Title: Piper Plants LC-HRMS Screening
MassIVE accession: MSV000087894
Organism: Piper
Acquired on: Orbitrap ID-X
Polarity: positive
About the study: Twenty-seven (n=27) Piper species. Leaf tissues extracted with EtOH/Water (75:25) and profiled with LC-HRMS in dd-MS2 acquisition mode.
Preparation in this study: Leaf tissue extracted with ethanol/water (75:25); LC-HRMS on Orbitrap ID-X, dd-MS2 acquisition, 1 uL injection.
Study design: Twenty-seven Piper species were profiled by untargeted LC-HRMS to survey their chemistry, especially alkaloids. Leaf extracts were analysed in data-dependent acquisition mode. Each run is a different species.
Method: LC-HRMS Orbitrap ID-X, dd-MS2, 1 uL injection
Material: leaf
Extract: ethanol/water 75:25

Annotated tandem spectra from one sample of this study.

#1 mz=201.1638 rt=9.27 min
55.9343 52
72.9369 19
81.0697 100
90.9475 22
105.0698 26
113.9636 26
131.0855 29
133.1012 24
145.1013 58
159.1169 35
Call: Composition C15H21+; not identified further.

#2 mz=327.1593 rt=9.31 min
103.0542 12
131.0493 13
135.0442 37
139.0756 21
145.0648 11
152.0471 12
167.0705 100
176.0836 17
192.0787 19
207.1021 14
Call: Main product ions: 207.1021 C12H15O3+, 167.0705 C9H11O3+, 139.0756 C8H11O2+, 135.0442 C8H7O2+, 131.0493 C9H7O+, 103.0542 C8H7+. Composition C20H23O4+; not identified further.

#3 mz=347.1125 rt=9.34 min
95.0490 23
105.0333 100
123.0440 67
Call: Composition C18H19O7+; not identified further. Likely class: Benzene and substituted derivatives.
Chance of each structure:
  CC(=O)OC1C=CC2OC2(COC(=O)c2ccccc2)C1OC(C)=O as [M+H]+: 13%
  CC(=O)OC1C=CC(O)C(O)(COC(=O)c2ccccc2)C1OC(C)=O as [M+H-H2O]+: 3%
  not listed: 84%

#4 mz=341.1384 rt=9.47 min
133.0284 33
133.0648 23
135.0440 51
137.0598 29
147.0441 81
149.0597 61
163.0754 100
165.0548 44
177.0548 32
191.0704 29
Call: Composition C20H21O5+; not identified further.
Chance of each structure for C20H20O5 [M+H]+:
  Futoenone, COC1=CC23CC(CC(c4ccc5c(c4)OCO5)C2C)OC3=CC1=O: 5%
  Burchellin, C=CCC12C=C(OC)C(=O)C=C1OC(c1ccc3c(c1)OCO3)C2C: 4%
  C=CCC12C(=O)C=C(OC)C(=O)C1C(c1ccc3c(c1)OCO3)C2C: 3%
  not listed: 88%

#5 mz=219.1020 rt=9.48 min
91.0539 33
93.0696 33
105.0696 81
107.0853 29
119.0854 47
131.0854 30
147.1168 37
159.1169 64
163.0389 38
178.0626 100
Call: Peaks explained: 119.0854 C9H11+, 105.0696 C8H9+. Composition C13H15O3+; not identified further.

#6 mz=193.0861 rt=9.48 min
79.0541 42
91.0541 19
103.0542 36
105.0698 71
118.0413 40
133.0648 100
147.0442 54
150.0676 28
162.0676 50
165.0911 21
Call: Fragment formulas: 133.0648 C9H9O+, 105.0698 C8H9+. Composition C11H13O3+; not identified further.
Chance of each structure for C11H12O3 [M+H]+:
  5,7-dimethoxy-2-methyl-1-benzofuran, COc1cc(OC)c2oc(C)cc2c1: 7%
  5,6-dimethoxy-3-methyl-1-benzofuran, COc1cc2occ(C)c2cc1OC: 5%
  not listed: 88%

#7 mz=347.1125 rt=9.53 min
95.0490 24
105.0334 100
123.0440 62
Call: Composition C18H19O7+; not identified further. Likely class: Benzene and substituted derivatives.
Chance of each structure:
  CC(=O)OC1C=CC2OC2(COC(=O)c2ccccc2)C1OC(C)=O as [M+H]+: 13%
  CC(=O)OC1C=CC(O)C(O)(COC(=O)c2ccccc2)C1OC(C)=O as [M+H-H2O]+: 3%
  not listed: 84%

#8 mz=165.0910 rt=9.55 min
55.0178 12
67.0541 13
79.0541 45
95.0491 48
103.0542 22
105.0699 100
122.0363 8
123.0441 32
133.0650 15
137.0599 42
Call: Main product ions: 137.0599 C8H9O2+, 105.0699 C8H9+, 95.0491 C6H7O+, 79.0541 C6H7+. Composition C10H13O2+; not identified further. May be an in-source fragment.

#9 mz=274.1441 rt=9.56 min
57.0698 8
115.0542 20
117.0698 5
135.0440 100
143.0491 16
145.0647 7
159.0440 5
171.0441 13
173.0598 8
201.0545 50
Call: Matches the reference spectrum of Piperlonguminine. Formula C16H19NO3, ion [M+H]+, structure CC(C)CNC(=O)C=CC=Cc1ccc2c(c1)OCO2.

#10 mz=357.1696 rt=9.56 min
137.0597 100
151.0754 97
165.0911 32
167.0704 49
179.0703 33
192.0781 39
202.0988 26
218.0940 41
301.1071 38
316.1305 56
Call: Composition C21H25O5+; not identified further.

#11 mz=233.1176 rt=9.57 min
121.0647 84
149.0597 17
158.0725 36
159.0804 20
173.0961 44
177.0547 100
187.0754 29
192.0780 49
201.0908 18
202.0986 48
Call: Composition C14H17O3+; not identified further.

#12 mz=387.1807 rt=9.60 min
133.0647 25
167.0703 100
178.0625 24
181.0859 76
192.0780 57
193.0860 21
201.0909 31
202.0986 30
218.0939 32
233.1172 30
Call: Composition C22H27O6+; not identified further.
